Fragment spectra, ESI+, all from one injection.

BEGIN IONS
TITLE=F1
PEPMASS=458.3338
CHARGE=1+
70.065 37 C4H8N+
72.081 39 C4H10N+
84.044 6 C4H6NO+
84.081 67 C5H10N+
86.096 54 C5H12N+
101.107 8 C5H13N2+
106.041 6 C5H4N3+
116.071 12 C5H10NO2+
120.081 7 C8H10N+
129.102 100 C6H13N2O+
136.075 6 C8H10NO+
171.150 6 C9H19N2O+
174.197 6 C9H24N3+
183.149 9 C10H19N2O+
230.077 11 C8H12N3O5+
327.240 5
343.163 7
346.227 6
458.331 21 C22H44N5O5+ (precursor)
END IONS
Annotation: C22H44N5O5+; most likely C22H43N5O5 as [M+H]+. No structure assigned. (p = 0.95). Eluted at 130 s.

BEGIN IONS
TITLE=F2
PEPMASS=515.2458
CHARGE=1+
66.928 5
70.065 24 C4H8N+
84.081 6 C5H10N+
86.096 47 C5H12N+
116.071 29 C5H10NO2+
126.044 6
127.051 8 C5H7N2O2+
129.102 8 C6H13N2O+
145.920 5
155.045 12 C6H7N2O3+
158.055 6
172.072 43 C6H10N3O3+
230.077 7 C8H12N3O5+
252.060 8
269.088 10 C10H13N4O5+
270.071 10 C10H12N3O6+
287.098 100 C10H15N4O6+
337.149 7
372.188 9 C15H26N5O6+
400.186 10
505.732 7
END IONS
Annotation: C21H35N6O9+; most likely C21H34N6O9 as [M+H]+. No structure assigned. (p = 0.95). Eluted at 132 s.

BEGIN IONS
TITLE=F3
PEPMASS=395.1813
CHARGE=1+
70.065 34 C4H8N+
72.081 9 C4H10N+
84.081 17 C5H10N+
86.096 56 C5H12N+
96.044 17 C5H6NO+
114.055 7 C5H8NO2+
116.070 37 C5H10NO2+
120.081 52 C8H10N+
129.102 9 C6H13N2O+
130.065 7 C9H8N+
132.081 7 C9H10N+
171.080 17 C12H11O+
198.091 51 C13H12NO+
200.107 8 C13H14NO+
216.102 17 C13H14NO2+
233.166 8
234.112 100 C13H16NO3+
251.138 20 C13H19N2O3+
263.139 9 C14H19N2O3+
341.149 90 C19H21N2O4+ loss of 3 H2O
359.160 43 C19H23N2O5+ loss of 2 H2O
377.171 19 C19H25N2O6+ loss of H2O
END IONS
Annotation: The ion is C19H27N2O7+. (p = 0.97). Eluted at 135 s.

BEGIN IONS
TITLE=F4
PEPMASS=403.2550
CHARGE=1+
70.065 20 C4H8N+
72.081 19 C4H10N+
74.060 17 C3H8NO+
84.081 21 C5H10N+
86.096 100 C5H12N+
98.060 5 C5H8NO+
110.071 6 C5H8N3+
116.071 7 C5H10NO2+
120.081 4 C8H10N+
125.050 4
129.102 37 C6H13N2O+
132.102 5 C6H14NO2+
143.118 31 C7H15N2O+
171.113 16 C8H15N2O2+
187.144 6 C9H19N2O2+
201.123 6 C9H17N2O3+
203.781 4
215.139 20 C10H19N2O3+
233.149 16 C10H21N2O4+
269.310 4
272.160 25 C12H22N3O4+
369.058 4
END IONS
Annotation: C18H35N4O6+; most likely C18H34N4O6 as [M+H]+. No structure assigned. Likely class: Polypeptides. (p = 0.96). Eluted at 146 s.

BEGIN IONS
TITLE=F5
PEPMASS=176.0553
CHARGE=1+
60.056 8
61.029 25 C2H5O2+
70.065 9 C4H8N+
72.081 7
73.029 25 C3H5O2+
76.039 47 C2H6NO2+
84.044 10 C4H6NO+ loss of C2H4O4
85.028 46 C4H5O2+ loss of C2H5NO3
97.028 34 C5H5O2+ loss of CH5NO3
101.023 23 C4H5O3+ loss of C2H5NO2
104.034 12 C3H6NO3+ loss of C3H4O2
112.039 55 C5H6NO2+ loss of CH2O2 + H2O
113.023 26 C5H5O3+ loss of CH5NO2
116.071 7
131.085 8
134.060 24
140.034 100 C6H6NO3+ loss of 2 H2O
145.028 23
147.064 7
147.080 7
158.045 22 C6H8NO4+ loss of H2O
176.055 20 C6H10NO5+ (precursor)
END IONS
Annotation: The ion is C6H10NO5+. (p = 1.00). Eluted at 148 s.

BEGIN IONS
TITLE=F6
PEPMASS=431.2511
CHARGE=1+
70.065 37 C4H8N+
72.081 16 C4H10N+
84.044 6 C4H6NO+
84.081 18 C5H10N+
86.097 100 C5H12N+
102.055 18 C4H8NO2+
129.102 5 C6H13N2O+
132.102 20 C6H14NO2+
141.065 4 C6H9N2O2+
143.118 16 C7H15N2O+
159.077 10 C6H11N2O3+
171.113 13 C8H15N2O2+
177.054 3
187.071 14 C7H11N2O4+
197.128 12 C10H17N2O2+
199.107 5 C9H15N2O3+
215.139 4 C10H19N2O3+
227.103 4 C10H15N2O4+
229.119 13 C10H17N2O4+
235.145 3
243.134 26 C11H19N2O4+
300.155 7 C13H22N3O5+
END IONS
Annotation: C19H35N4O7+; most likely C19H34N4O7 as [M+H]+. No structure assigned. Likely class: Polypeptides. (p = 0.98). Eluted at 154 s.

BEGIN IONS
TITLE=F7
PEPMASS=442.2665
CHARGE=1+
65.942 3
70.065 34 C4H8N+
72.081 42 C4H10N+
84.045 6 C4H6NO+
84.081 7 C5H10N+
86.096 54 C5H12N+
110.071 6 C5H8N3+
116.071 26 C5H10NO2+
120.081 3
127.086 6 C6H11N2O+
129.102 12 C6H13N2O+
141.102 6 C7H13N2O+
143.118 4
155.082 4 C7H11N2O2+
155.118 8 C8H15N2O+
156.077 4 C6H10N3O2+
183.113 7 C9H15N2O2+
200.139 100 C9H18N3O2+
215.138 25 C10H19N2O3+
226.120 4
228.135 59 C10H18N3O3+
327.203 17 C15H27N4O4+
END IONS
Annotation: C20H36N5O6+; most likely C20H35N5O6 as [M+H]+. No structure assigned. Likely class: Carboxylic acids and derivatives. (p = 0.91). Eluted at 157 s.
Candidates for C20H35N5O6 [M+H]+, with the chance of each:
- 0.10 CCC(C)C(NC(=O)C(N)CC(N)=O)C(=O)NC(C(=O)N1CCCC1C(=O)O)C(C)C (in silico)
- 0.03 CC(C)CC(NC(=O)C(N)CC(N)=O)C(=O)NC(C(=O)N1CCCC1C(=O)O)C(C)C (in silico)
- 0.87 other

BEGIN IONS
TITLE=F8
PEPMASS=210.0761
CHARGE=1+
67.054 4 C5H7+
79.054 4 C6H7+
80.050 100 C5H6N+
85.029 36 C4H5O2+
93.070 4 C7H9+
96.044 6 C5H6NO+
107.085 6 C8H11+
118.065 84 C8H8N+ loss of C2H4O4
121.101 8
131.086 14
134.060 6 C8H8NO+ loss of C2H4O3
135.117 4
145.101 8
146.036 4
149.096 26
163.111 13
164.070 64 C9H10NO2+ loss of CH2O2
164.107 20
180.066 29 C9H10NO3+ loss of CH2O
191.106 16
192.065 29 C10H10NO3+ loss of H2O
210.076 36 C10H12NO4+ (precursor)
END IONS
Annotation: The ion is C10H12NO4+. (p = 1.00). Eluted at 160 s.

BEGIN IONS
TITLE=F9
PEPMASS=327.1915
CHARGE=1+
55.055 6 C4H7+
69.034 7 C4H5O+
70.066 15 C4H8N+
72.081 24 C4H10N+
81.034 6 C5H5O+
84.081 12 C5H10N+
86.096 22 C5H12N+
96.044 5 C5H6NO+
120.081 4 C8H10N+
124.112 4 C8H14N+
150.091 100 C9H12NO+
151.095 4
152.107 23 C9H14NO+
164.106 23 C10H14NO+
166.123 5 C10H16NO+
168.102 32 C9H14NO2+
210.113 12 C11H16NO3+
241.155 6 C12H21N2O3+ loss of C4H6O2
263.176 19 C15H23N2O2+ loss of CH2O2 + H2O
281.082 4
281.183 4
309.180 72 C16H25N2O4+ loss of H2O
END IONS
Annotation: Level 4: C16H26N2O5 | [M+H]+. Eluted at 164 s.

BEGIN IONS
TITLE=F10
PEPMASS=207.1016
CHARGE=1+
67.054 7
79.054 11 C6H7+
91.054 34 C7H7+
93.070 11 C7H9+
105.070 33 C8H9+
107.049 8
109.029 6 C6H5O2+ loss of C6H10O
117.070 14 C9H9+ loss of C3H6O3
119.049 7 C8H7O+ loss of C4H8O2
119.085 87 C9H11+ loss of C3H4O3
125.060 18
129.069 8 C10H9+ loss of C2H6O3
133.101 49 C10H13+ loss of C2H2O3
135.080 6 C9H11O+ loss of C3H4O2
143.085 24 C11H11+ loss of CH2O2 + H2O
147.080 20 C10H11O+ loss of C2H4O2
161.096 100 C11H13O+ loss of CH2O2
163.111 20
175.039 12
179.106 22 C11H15O2+ loss of CO
189.091 19 C12H13O2+ loss of H2O
207.101 37 C12H15O3+ (precursor)
END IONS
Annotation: Level 3: related to the [M+H]+ ion of Terrecyclic Acid, C=C1C(=O)CC2C3CCC(C(=O)O)C12CC3(C)C, with -C3H6 (-42.0470 Da). Formula C12H14O3, [M+H]+. The link is tentative. Eluted at 165 s.

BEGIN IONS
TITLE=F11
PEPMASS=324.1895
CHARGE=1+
55.055 2
60.033 2
70.065 4 C4H8N+
72.081 3
83.049 2
84.044 2
84.081 4 C5H10N+
85.939 2
86.097 3
150.092 4 C9H12NO+
154.084 10 C6H13NNaO2+
210.076 3
211.105 80 C8H16N2NaO3+
212.110 2
324.188 100 C14H27N3NaO4+ (precursor)
END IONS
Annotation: C14H27N3NaO4+; most likely C14H27N3O4 as [M+Na]+. No structure assigned. (p = 0.95). Eluted at 167 s.

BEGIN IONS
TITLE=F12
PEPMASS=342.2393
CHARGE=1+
70.065 100 C4H8N+
72.081 5 C4H10N+
84.081 6 C5H10N+
86.096 30 C5H12N+
98.060 2 C5H8NO+
110.071 2
116.071 2 C5H10NO2+
120.081 1
129.102 2 C6H13N2O+
129.136 1
131.043 1
132.102 1 C6H14NO2+
159.081 1
183.149 30 C10H19N2O+
211.144 17 C11H19N2O2+
229.154 77 C11H21N2O3+
230.158 3
241.149 1
342.238 11 C17H32N3O4+ (precursor)
END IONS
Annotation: Level 2: diprotin A | C17H31N3O4 | [M+H]+ | C(C)C(C)C(N)C(=O)N1CCCC1C(=O)NC(C(=O)O)C(C)CC No standard was run, so an isomer is possible. Compound class: Organic acids and derivatives / Carboxylic acids and derivatives. Eluted at 168 s.

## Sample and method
Sample origin: Mus musculus
Mass spectrometer: Q Exactive
Latitude and longitude as deposited: 42.06 N, 87.67 W
Time: necropsy
Extract: methanol-water (1:1)
Treatment: MV
Sleep: ad libitum
Strain: C57BL/6N
Material: stool
Method: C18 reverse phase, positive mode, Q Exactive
Title: ONR Primary - Stool
Repository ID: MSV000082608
